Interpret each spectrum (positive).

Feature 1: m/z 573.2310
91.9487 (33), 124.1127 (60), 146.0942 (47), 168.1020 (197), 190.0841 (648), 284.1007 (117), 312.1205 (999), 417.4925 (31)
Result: Unassigned. tR 4.0 min.

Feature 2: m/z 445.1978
110.0582 (15, C4H9NNaO+), 124.0369 (40, C4H7NNaO2+), 126.1280 (43, C8H16N+), 152.0682 (21, C6H11NNaO2+), 177.0999 (13, C8H14N2NaO+), 191.1152 (31, C9H16N2NaO+), 192.1232 (15, C8H18NO4+), 193.1311 (124, C9H18N2NaO+), 194.1152 (96, C9H17NNaO2+), 207.1105 (23, C9H16N2NaO2+), 210.0741 (20, C8H13NNaO4+), 219.1471 (19, C11H20N2NaO+), 228.0844 (14), 233.1631 (13, C12H22N2NaO+), 235.1416 (45, C11H20N2NaO2+), 247.1419 (18, C12H20N2NaO2+), 249.1576 (68, C12H22N2NaO2+), 250.1651 (58, C11H24NO5+), 261.1570 (18, C13H22N2NaO2+), 263.1728 (75, C13H24N2NaO2+), 265.1521 (13, C12H22N2NaO3+), 273.1572 (25), 277.1523 (16, C13H22N2NaO3+), 279.1681 (18, C13H24N2NaO3+), 282.1547 (16, C11H24NO7+), 291.1674 (38), 292.0825 (18, C9H19NNaO6S+), 293.1833 (166, C14H26N2NaO3+), 309.1783 (99, C14H26N2NaO4+), 337.1735 (123, C15H26N2NaO5+), 337.2103 (28, C16H30N2NaO4+), 353.2046 (45, C16H30N2NaO5+), 365.1623 (11), 365.2048 (142, C17H30N2NaO5+), 381.1995 (173, C17H30N2NaO6+), 445.1977 (999, precursor)
Result: C18H34N2NaO7S+; most likely C18H34N2O7S as [M+Na]+. No structure assigned. Class: Carboxylic acids and derivatives. tR 2.1 min.
Ranked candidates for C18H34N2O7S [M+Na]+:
Lincomycin sulfoxide, CCCC1CC(C(=O)NC(C(C)O)C2OC([S+](C)[O-])C(O)C(O)C2O)N(C)C1: 49%
none of these: 51%

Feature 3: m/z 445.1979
80.9486 (15), 110.0588 (17, C4H9NNaO+), 124.0369 (39, C4H7NNaO2+), 126.1282 (57, C8H16N+), 177.0093 (15), 191.1147 (37), 193.1310 (102, C9H18N2NaO+), 194.1151 (92, C9H17NNaO2+), 207.1096 (15), 220.8126 (14), 228.0849 (29), 235.1425 (40, C11H20N2NaO2+), 249.1586 (57, C12H22N2NaO2+), 250.1655 (37, C11H24NO5+), 263.1737 (43, C13H24N2NaO2+), 266.1399 (15), 277.1534 (16, C13H22N2NaO3+), 279.1676 (23, C13H24N2NaO3+), 291.1682 (41, C14H24N2NaO3+), 292.0826 (19, C9H19NNaO6S+), 293.1837 (128, C14H26N2NaO3+), 294.9116 (14), 300.1555 (15), 309.1779 (70), 337.1729 (130), 337.2107 (27, C16H30N2NaO4+), 353.2046 (30, C16H30N2NaO5+), 363.1885 (20), 365.2051 (113, C17H30N2NaO5+), 381.1993 (180, C17H30N2NaO6+), 389.9812 (18), 445.1977 (999, precursor)
Result: C18H34N2NaO7S+; most likely C18H34N2O7S as [M+Na]+. No structure assigned. Class: Carboxylic acids and derivatives. tR 2.0 min.
Ranked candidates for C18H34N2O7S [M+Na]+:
Lincomycin sulfoxide, CCCC1CC(C(=O)NC(C(C)O)C2OC([S+](C)[O-])C(O)C(O)C2O)N(C)C1: 49%
none of these: 51%

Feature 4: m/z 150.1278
91.0548 (999, C7H7+), 119.0858 (318, C9H11+), 122.0194 (60), 150.1277 (122, precursor)
Result: The ion is C10H16N+. Class: Benzene and substituted derivatives. tR 3.6 min.

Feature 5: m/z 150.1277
91.0547 (999, C7H7+), 119.0857 (320, C9H11+), 150.1277 (122, precursor)
Result: The ion is C10H16N+. Class: Benzene and substituted derivatives. tR 3.5 min.

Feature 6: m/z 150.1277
91.0547 (999, C7H7+), 119.0857 (323, C9H11+), 150.1277 (117, precursor)
Result: The ion is C10H16N+. Class: Benzene and substituted derivatives. tR 3.4 min.

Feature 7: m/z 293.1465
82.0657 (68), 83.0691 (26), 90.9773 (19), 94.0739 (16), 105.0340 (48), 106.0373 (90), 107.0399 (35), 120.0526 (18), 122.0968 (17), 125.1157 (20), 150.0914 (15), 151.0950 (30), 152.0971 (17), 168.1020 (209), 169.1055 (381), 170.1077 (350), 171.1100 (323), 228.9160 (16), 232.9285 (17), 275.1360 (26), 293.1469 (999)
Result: No annotation. tR 4.0 min.

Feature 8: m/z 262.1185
86.0970 (72, C5H12N+), 90.9771 (133), 147.0555 (14, C8H7N2O+), 148.0505 (20, C7H6N3O+), 149.0346 (104, C7H5N2O2+), 173.1074 (41, C11H13N2+), 174.0668 (21, C9H8N3O+), 199.0863 (34, C12H11N2O+), 202.0609 (146, C10H8N3O2+), 216.1130 (23, C12H14N3O+), 217.0972 (385, C12H13N2O2+), 220.0716 (201, C10H10N3O3+), 234.1236 (159, C12H16N3O2+), 262.1185 (999, precursor)
Result: C13H15N3O3, seen as [M+H]+. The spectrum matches Imazapyr, CC(C)C1(C)N=C(c2ncccc2C(=O)O)NC1=O (MSI level 2). tR 3.6 min.

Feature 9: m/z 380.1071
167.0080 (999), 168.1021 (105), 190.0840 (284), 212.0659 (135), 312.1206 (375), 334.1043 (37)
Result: No confident match or formula. tR 4.0 min.

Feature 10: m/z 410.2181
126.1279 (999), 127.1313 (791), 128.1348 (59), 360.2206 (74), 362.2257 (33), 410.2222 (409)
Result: Unknown. tR 3.0 min.

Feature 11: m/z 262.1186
86.0969 (71, C5H12N+), 90.9772 (71), 148.0505 (17, C7H6N3O+), 149.0346 (80, C7H5N2O2+), 169.0858 (17), 173.1076 (45, C11H13N2+), 174.0657 (24, C9H8N3O+), 199.0864 (44, C12H11N2O+), 202.0611 (137, C10H8N3O2+), 216.1126 (32), 217.0971 (412, C12H13N2O2+), 220.0716 (218, C10H10N3O3+), 234.1236 (164, C12H16N3O2+), 262.1185 (999, precursor)
Result: Neutral formula C13H15N3O3 ([M+H]+); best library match Imazapyr, SMILES CC(C)C1(C)N=C(c2ncccc2C(=O)O)NC1=O. tR 3.7 min.

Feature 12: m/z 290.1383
82.0657 (78, C5H8N+), 105.0338 (158, C7H5O+ benzoyl), 119.0493 (33, C8H7O+), 124.1122 (30, C8H14N+), 150.0913 (65, C9H12NO+), 168.1019 (999, C9H14NO2+ from *C1CC2CCC(C1C(=O)O)N2C), 272.1279 (36, C16H18NO3+), 290.1385 (689, precursor)
Result: [M+H]+, C16H19NO4, CN1C2CCC1C(C(=O)O)C(OC(=O)c1ccccc1)C2, Benzoylecgonine [level 2] Isomers are not excluded. Belongs to Benzene and substituted derivatives. tR 4.0 min.

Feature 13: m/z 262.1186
86.0970 (76, C5H12N+), 90.9772 (26), 148.0503 (24, C7H6N3O+), 149.0346 (96, C7H5N2O2+), 173.1073 (40, C11H13N2+), 174.0662 (21, C9H8N3O+), 199.0865 (44, C12H11N2O+), 202.0611 (126, C10H8N3O2+), 216.1132 (42, C12H14N3O+), 217.0971 (392, C12H13N2O2+), 220.0717 (230, C10H10N3O3+), 234.1236 (158, C12H16N3O2+), 262.1185 (999, precursor)
Result: [M+H]+ of Imazapyr (C13H15N3O3); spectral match. CC(C)C1(C)N=C(c2ncccc2C(=O)O)NC1=O Isomers are not excluded. tR 3.8 min.

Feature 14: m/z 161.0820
78.0345 (39), 79.0297 (126, C4H3N2+), 92.0499 (81, C6H6N+), 93.0452 (626, C5H5N2+), 94.0404 (40, C4H4N3+), 94.0531 (36), 95.0609 (202, C5H7N2+), 96.0449 (270), 107.0608 (69, C6H7N2+), 108.0560 (65, C5H6N3+), 111.0558 (120), 119.0606 (170, C7H7N2+), 120.0559 (999, C6H6N3+), 121.0636 (198, C6H7N3+•), 133.0647 (31), 134.0714 (187, C7H8N3+), 136.0507 (34), 144.0561 (34), 161.0822 (913, precursor)
Result: The ion is C8H9N4+. tR 0.1 min.

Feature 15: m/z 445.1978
81.0174 (22), 124.0371 (61, C4H7NNaO2+), 126.1281 (43, C8H16N+), 152.0682 (31, C6H11NNaO2+), 177.0989 (32), 182.2160 (21), 191.1153 (22, C9H16N2NaO+), 192.1237 (27, C8H18NO4+), 193.1309 (182, C9H18N2NaO+), 194.1156 (119, C9H17NNaO2+), 219.1473 (37, C11H20N2NaO+), 233.1630 (21, C12H22N2NaO+), 235.1420 (41, C11H20N2NaO2+), 247.1419 (39, C12H20N2NaO2+), 249.1578 (76, C12H22N2NaO2+), 249.8950 (25), 250.1666 (27, C11H24NO5+), 263.1732 (78, C13H24N2NaO2+), 291.1320 (21), 291.1680 (63, C14H24N2NaO3+), 293.1836 (184, C14H26N2NaO3+), 309.1798 (79, C14H26N2NaO4+), 309.6982 (29), 309.7336 (27), 309.7640 (26), 337.1732 (162, C15H26N2NaO5+), 337.2097 (35, C16H30N2NaO4+), 353.2043 (46, C16H30N2NaO5+), 365.2041 (174), 381.1998 (241, C17H30N2NaO6+), 445.1977 (999, precursor)
Result: C18H34N2NaO7S+; most likely C18H34N2O7S as [M+Na]+. No structure assigned. Class: Carboxylic acids and derivatives. tR 2.2 min.
Ranked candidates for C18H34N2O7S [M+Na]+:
Lincomycin sulfoxide, CCCC1CC(C(=O)NC(C(C)O)C2OC([S+](C)[O-])C(O)C(O)C2O)N(C)C1: 49%
none of these: 51%

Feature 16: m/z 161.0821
79.0296 (115, C4H3N2+), 92.0501 (94, C6H6N+), 93.0452 (639, C5H5N2+), 94.0532 (37), 95.0608 (185, C5H7N2+), 96.0449 (276), 105.0451 (55, C6H5N2+), 107.0609 (77, C6H7N2+), 108.0560 (69, C5H6N3+), 110.0605 (30), 111.0553 (108), 119.0607 (197, C7H7N2+), 120.0559 (999, C6H6N3+), 121.0638 (246, C6H7N3+•), 133.0640 (31), 134.0713 (156, C7H8N3+), 136.0504 (38), 161.0823 (952, precursor)
Result: The ion is C8H9N4+. tR 0.3 min.

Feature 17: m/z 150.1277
91.0547 (999, C7H7+), 119.0857 (309, C9H11+), 122.0193 (44), 150.1277 (121, precursor)
Result: The ion is C10H16N+. Class: Benzene and substituted derivatives. tR 3.5 min.

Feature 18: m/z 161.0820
79.0297 (152, C4H3N2+), 92.0500 (115, C6H6N+), 93.0453 (655, C5H5N2+), 94.0405 (53, C4H4N3+), 94.0529 (39), 95.0608 (179, C5H7N2+), 96.0449 (268), 107.0608 (70, C6H7N2+), 108.0561 (66, C5H6N3+), 110.0602 (39), 111.0560 (104), 119.0607 (216, C7H7N2+), 120.0559 (999, C6H6N3+), 121.0637 (260, C6H7N3+•), 134.0713 (190, C7H8N3+), 136.0505 (62), 161.0824 (900, precursor)
Result: The ion is C8H9N4+. tR 0.0 min.

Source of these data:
Instrument: Q Exactive
Preparation in this study: Xenobiotic standards mixture at 100 ng/mL analysed by LC-MS/MS on a Q Exactive.
Dose: 100 ng/mL
Method: Q Exactive LC-MS/MS
Run type: standard
Study: SIRIUS-Test-Set-Xenbiotic Standards
Tags: Xenobiotics, Test Data, Authentic Standards
MassIVE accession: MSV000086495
